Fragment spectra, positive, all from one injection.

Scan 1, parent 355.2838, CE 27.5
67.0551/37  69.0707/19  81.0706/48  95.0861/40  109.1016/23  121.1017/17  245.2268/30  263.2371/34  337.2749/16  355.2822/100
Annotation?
Level 3: C21H38O4 | [M+H]+ | MG 18:2 or isomer. The chain is known only by its carbons and double bonds. Belongs to monoacylglycerol.
Fragment ions: m/z 355.2822 C21H39O4+ precursor; m/z 337.2749 C21H37O3+ (loss of H2O); m/z 263.2371 C18H31O+ (loss of C3H8O3); m/z 245.2268 C18H29+; m/z 121.1017 C9H13+; m/z 109.1016 C8H13+; m/z 95.0861 C7H11+; m/z 81.0706 C6H9+

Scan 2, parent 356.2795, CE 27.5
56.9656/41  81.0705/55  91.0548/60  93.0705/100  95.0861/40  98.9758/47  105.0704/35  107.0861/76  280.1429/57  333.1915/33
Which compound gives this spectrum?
Likely formula C20H34O4 ([M+NH4]+, ion C20H38NO4+). Confidence 0.85.
Fragment ions: m/z 107.0861 C8H11+; m/z 105.0704 C8H9+; m/z 95.0861 C7H11+; m/z 93.0705 C7H9+; m/z 91.0548 C7H7+; m/z 81.0705 C6H9+

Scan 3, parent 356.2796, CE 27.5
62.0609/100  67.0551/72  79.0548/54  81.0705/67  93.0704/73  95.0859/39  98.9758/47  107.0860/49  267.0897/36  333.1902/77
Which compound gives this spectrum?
Likely formula C20H37NO4 ([M+H]+, ion C20H38NO4+). Confidence 0.92.
Fragment ions: m/z 107.0860 C8H11+; m/z 95.0859 C7H11+; m/z 93.0704 C7H9+; m/z 81.0705 C6H9+; m/z 79.0548 C6H7+; m/z 67.0551 C5H7+; m/z 62.0609 C2H8NO+

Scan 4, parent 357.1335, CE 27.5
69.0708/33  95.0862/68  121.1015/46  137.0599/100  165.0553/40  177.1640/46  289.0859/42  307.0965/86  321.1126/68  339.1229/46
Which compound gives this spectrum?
The ion is C20H21O6+. Confidence 0.97.
Fragment ions: m/z 339.1229 C20H19O5+ (loss of H2O); m/z 321.1126 C20H17O4+ (loss of 2 H2O); m/z 307.0965 C19H15O4+ (loss of CH6O2); m/z 289.0859 C19H13O3+ (loss of CH8O3); m/z 165.0553 C9H9O3+; m/z 137.0599 C8H9O2+; m/z 121.1015 C9H13+; m/z 95.0862 C7H11+; m/z 69.0708 C5H9+

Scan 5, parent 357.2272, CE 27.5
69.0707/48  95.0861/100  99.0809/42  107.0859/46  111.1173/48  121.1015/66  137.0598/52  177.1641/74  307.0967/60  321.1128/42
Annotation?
The ion is C19H33O6+. Confidence 1.00.
Fragment ions: m/z 177.1641 C13H21+; m/z 137.0598 C8H9O2+; m/z 121.1015 C9H13+; m/z 111.1173 C8H15+; m/z 107.0859 C8H11+; m/z 99.0809 C6H11O+; m/z 95.0861 C7H11+; m/z 69.0707 C5H9+

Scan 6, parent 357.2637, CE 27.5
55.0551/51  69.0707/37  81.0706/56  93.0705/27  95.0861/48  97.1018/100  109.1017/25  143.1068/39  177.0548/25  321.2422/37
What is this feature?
The ion is C20H37O5+. Confidence 0.99.
Fragment ions: m/z 321.2422 C20H33O3+ (loss of 2 H2O); m/z 143.1068 C8H15O2+; m/z 109.1017 C8H13+; m/z 97.1018 C7H13+; m/z 95.0861 C7H11+; m/z 93.0705 C7H9+; m/z 81.0706 C6H9+; m/z 69.0707 C5H9+; m/z 55.0551 C4H7+

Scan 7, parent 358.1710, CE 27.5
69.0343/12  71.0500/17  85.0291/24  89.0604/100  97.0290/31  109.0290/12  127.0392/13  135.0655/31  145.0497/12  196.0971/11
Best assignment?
Likely formula C13H24O10 ([M+NH4]+, ion C13H28NO10+). Confidence 0.97.
Fragment ions: m/z 196.0971 C10H14NO3+; m/z 145.0497 C6H9O4+; m/z 135.0655 C5H11O4+; m/z 127.0392 C6H7O3+; m/z 109.0290 C6H5O2+; m/z 97.0290 C5H5O2+; m/z 89.0604 C4H9O2+; m/z 85.0291 C4H5O2+; m/z 71.0500 C4H7O+; m/z 69.0343 C4H5O+

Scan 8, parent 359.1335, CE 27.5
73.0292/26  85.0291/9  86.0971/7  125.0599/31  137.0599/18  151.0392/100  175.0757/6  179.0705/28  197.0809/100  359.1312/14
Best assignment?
Level 3: related to the [M+H]+ ion of 1-(4-hydroxyphenyl)-3-[(2R,3R,4S,5S,6R)-3,4,5-trihydroxy-6-(hydroxymethyl)oxan-2-yl]oxypropan-1-one, O=C(CCOC1OC(CO)C(O)C(O)C1O)c1ccc(O)cc1, with +CH2O (+30.0106 Da). So [M+H]+ of C16H22O9. The link is tentative.
Fragment ions: m/z 359.1312 C16H23O9+ precursor; m/z 197.0809 C10H13O4+; m/z 179.0705 C10H11O3+; m/z 151.0392 C8H7O3+; m/z 125.0599 C7H9O2+; m/z 85.0291 C4H5O2+; m/z 73.0292 C3H5O2+

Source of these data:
Study organism: Salix chienii
MS platform: Q Exactive
Data set: Reference metabolome of Salix chienii, several tissues, redundant spectra removed
